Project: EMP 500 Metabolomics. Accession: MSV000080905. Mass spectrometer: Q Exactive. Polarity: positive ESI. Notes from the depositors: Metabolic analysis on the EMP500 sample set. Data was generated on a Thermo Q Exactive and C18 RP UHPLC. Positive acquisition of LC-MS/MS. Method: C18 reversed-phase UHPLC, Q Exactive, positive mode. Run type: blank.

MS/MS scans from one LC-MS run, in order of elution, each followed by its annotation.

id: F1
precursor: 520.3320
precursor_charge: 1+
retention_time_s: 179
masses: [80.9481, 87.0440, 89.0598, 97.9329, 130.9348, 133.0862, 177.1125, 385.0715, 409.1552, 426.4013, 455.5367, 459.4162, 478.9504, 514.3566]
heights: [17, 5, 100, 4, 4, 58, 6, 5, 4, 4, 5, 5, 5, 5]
assignment: [null, "C4H7O2+", "C4H9O2+", null, null, null, null, null, null, null, null, null, null, null]
Assignment: Composition C22H50NO12+; not identified further. Another ion of the same compound would help confirm this.

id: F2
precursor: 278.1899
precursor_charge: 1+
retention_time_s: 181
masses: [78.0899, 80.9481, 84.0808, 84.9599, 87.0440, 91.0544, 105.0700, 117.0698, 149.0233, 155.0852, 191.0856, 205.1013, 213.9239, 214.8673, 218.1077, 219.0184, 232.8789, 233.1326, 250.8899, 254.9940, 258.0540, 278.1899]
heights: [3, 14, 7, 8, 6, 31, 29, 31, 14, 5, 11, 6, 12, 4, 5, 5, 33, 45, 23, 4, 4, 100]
assignment: [null, null, "C5H10N+", null, null, "C7H7+", "C8H9+", "C9H9+", null, "C12H11+", "C15H11+ (C5H13N lost)", "C16H13+ (C4H11N lost)", null, null, null, null, null, "C18H17+ (C2H7N lost)", null, null, null, "C20H24N+ (precursor)"]
Assignment: Composition C20H24N+; not identified further.

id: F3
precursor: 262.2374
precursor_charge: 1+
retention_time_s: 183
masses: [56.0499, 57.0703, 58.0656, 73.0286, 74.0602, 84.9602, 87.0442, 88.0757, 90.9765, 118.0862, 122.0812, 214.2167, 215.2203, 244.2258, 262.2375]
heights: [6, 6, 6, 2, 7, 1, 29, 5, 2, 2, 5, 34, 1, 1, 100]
assignment: ["C3H6N+", "C4H9+", "C3H8N+", "C3H5O2+", "C3H8NO+", null, "C4H7O2+", "C4H10NO+", null, "C5H12NO2+", "C4H12NO3+", "C13H28NO+ (CH4O2 lost)", null, null, "C14H32NO3+ (precursor)"]
Assignment: Tentative composition C14H32NO3+.

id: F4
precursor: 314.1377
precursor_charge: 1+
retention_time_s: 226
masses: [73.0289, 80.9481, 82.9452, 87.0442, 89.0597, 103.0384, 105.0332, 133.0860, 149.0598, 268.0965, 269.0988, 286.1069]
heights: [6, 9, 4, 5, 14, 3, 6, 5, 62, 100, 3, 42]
assignment: ["C3H5O2+", null, null, "C4H7O2+", null, null, "C7H5O+", null, "C9H9O2+", "C16H14NO3+ (C2H6O lost)", null, "C16H16NO4+ (C2H4 lost)"]
Assignment: Composition C18H20NO4+; not identified further. Class: Coumarins and derivatives.

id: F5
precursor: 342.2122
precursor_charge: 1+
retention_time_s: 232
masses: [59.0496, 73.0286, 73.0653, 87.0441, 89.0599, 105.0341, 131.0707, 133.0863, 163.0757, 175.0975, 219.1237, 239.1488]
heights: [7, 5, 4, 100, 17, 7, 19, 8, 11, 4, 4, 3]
assignment: ["C3H7O+", "C3H5O2+", null, "C4H7O2+", "C4H9O2+", "C7H5O+", "C6H11O3+", null, "C10H11O2+", null, null, null]
Assignment: Ion C14H32NO8+, likely [M+NH4]+ of C14H28O8; structure open.
Chance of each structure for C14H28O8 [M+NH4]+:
  formylmethyl hexaethylene glycol, O=CCOCCOCCOCCOCCOCCOCCO (19%)
  O=C(O)CCCOCCOCCOCCOCCOCCO (in silico) (4%)
  1,4,7,10,13,16-hexaoxacycloicosane-18,19-diol, OC1COCCOCCOCCOCCOCCOCC1O (4%)
  not listed (73%)

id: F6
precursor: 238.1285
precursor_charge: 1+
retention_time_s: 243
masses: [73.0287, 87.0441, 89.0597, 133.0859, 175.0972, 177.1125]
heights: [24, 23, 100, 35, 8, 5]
assignment: ["C3H5O2+", "C4H7O2+", "C4H9O2+", null, "C8H15O4+ (CH5NO2 lost)", null]
Assignment: The ion is best explained as C9H20NO6+.

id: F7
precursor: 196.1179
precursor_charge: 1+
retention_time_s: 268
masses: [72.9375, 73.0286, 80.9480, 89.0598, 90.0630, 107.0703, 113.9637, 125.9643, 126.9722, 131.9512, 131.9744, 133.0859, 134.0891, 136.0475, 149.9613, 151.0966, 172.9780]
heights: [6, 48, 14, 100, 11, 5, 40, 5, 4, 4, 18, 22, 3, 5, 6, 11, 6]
assignment: [null, "C3H5O2+", null, "C4H9O2+", null, "C4H11O3+ (C3H7NO2 lost)", null, null, null, null, null, null, null, null, null, "C6H15O4+ (CH3NO lost)", null]
Assignment: Ion C7H18NO5+, likely [M+NH4]+ of C7H14O5; structure open.
Chance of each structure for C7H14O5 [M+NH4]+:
  2-[2-(2-hydroxyethoxy)ethoxy]ethyl formate, O=COCCOCCOCCO (43%)
  not listed (57%)

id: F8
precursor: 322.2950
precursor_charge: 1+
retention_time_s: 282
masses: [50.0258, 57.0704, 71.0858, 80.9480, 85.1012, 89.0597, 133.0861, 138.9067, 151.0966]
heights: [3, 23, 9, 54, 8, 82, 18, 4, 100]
assignment: [null, "C4H9+", "C5H11+", null, "C6H13+", null, null, null, "C6H15O4+"]
Assignment: Ion C17H40NO4+, likely [M+NH4]+ of C17H36O4; structure open.
Chance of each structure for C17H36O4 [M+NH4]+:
  2-[2-(2-undecoxyethoxy)ethoxy]ethanol, CCCCCCCCCCCOCCOCCOCCO (30%)
  2-[2-(2-undecan-2-yloxyethoxy)ethoxy]ethanol, CCCCCCCCCC(C)OCCOCCOCCO (20%)
  2-[2-(2-undecan-3-yloxyethoxy)ethoxy]ethanol, CCCCCCCCC(CC)OCCOCCOCCO (6%)
  not listed (44%)

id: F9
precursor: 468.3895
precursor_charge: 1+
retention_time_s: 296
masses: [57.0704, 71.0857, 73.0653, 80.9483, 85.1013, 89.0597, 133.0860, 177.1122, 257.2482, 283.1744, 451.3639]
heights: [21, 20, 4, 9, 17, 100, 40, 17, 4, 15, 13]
assignment: ["C4H9+", "C5H11+", null, null, "C6H13+", null, null, null, "C16H33O2+", "C12H27O7+", "C24H51O7+ (NH3 lost)"]
Assignment: Ion C24H54NO7+, likely [M+NH4]+ of C24H50O7; structure open.
Chance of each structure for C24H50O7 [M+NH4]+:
  Hexaethylene glycol monododecyl ether, CCCCCCCCCCCCOCCOCCOCCOCCOCCOCCO (56%)
  not listed (44%)
